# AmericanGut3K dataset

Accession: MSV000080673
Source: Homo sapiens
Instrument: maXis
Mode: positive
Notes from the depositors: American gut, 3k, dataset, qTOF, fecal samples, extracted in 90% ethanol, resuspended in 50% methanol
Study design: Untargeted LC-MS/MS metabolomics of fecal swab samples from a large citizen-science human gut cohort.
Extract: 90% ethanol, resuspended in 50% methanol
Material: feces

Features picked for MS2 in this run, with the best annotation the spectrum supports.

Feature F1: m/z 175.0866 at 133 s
157.0749: 100 "C10H9N2+ loss of H2O"
175.0863: 92 "C10H11N2O+ precursor"
118.0634: 36
158.0596: 24 "C10H8NO+ loss of NH3"
156.0088: 16
159.0766: 15
130.0592: 14
128.0685: 12
138.0011: 10
157.1357: 10
Call: Likely formula C10H10N2O ([M+H]+, ion C10H11N2O+).
Ranked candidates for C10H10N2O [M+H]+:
- 0.10 1-(1H-benzimidazol-4-yl)cyclopropan-1-ol, OC1(c2cccc3[nH]cnc23)CC1
- 0.03 CC(O)c1cc2ccncc2cn1 (in silico)
- 0.87 something else

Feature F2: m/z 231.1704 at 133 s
86.0959: 100 "C5H12N+"
231.1712: 45 "C11H23N2O3+ precursor"
87.0996: 11
118.0842: 11
132.1043: 7
168.9903: 6
213.1656: 6
158.1130: 5
161.1136: 5
168.1044: 5
Call: Likely formula C11H22N2O3 ([M+H]+, ion C11H23N2O3+).

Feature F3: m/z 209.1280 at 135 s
209.1278: 100 "C11H17N2O2+ precursor"
149.1068: 16 "C9H13N2+ loss of C2H4O2"
191.1174: 11 "C11H15N2O+ loss of H2O"
192.1202: 2
150.1093: 1
163.1210: 1
Call: Composition C11H17N2O2+; not identified further.

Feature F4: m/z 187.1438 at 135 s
187.1436: 100 "C9H19N2O2+ precursor"
145.1339: 66 "C7H17N2O+ loss of C2H2O"
128.1065: 46 "C7H14NO+ (*CCCCCNC(C)=O)"
86.0958: 22 "C5H12N+"
146.0598: 10
131.1175: 9 "C6H15N2O+ loss of C3H4O"
114.0903: 8 "C6H12NO+ (*CCCCNC(C)=O)"
169.1313: 6
146.1367: 4
118.0667: 2
Call: Level 2: N-(5-acetamidopentyl)acetamide | C9H18N2O2 | [M+H]+ | N(CCCCCNC(C)=O)C(C)=O Regioisomers cannot be ruled out by MS2.

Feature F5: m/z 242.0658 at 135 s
137.0233: 100 "C7H5O3+"
242.0656: 17 "C10H12NO6+ precursor"
106.0504: 13 "C3H8NO3+"
138.0269: 8
224.0556: 7 "C10H10NO5+ loss of H2O"
Call: Likely formula C10H11NO6 ([M+H]+, ion C10H12NO6+).
Ranked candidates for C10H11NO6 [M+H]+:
- 0.32 N-(2,3-Dihydroxybenzoyl)-serine, O=C(NC(CO)C(=O)O)c1cccc(O)c1O
- 0.14 2-[(2,4-dihydroxybenzoyl)amino]-3-hydroxypropanoic acid, O=C(NC(CO)C(=O)O)c1ccc(O)cc1O
- 0.07 2-[(2,6-dihydroxybenzoyl)amino]-3-hydroxypropanoic acid, O=C(NC(CO)C(=O)O)c1c(O)cccc1O
- 0.47 something else
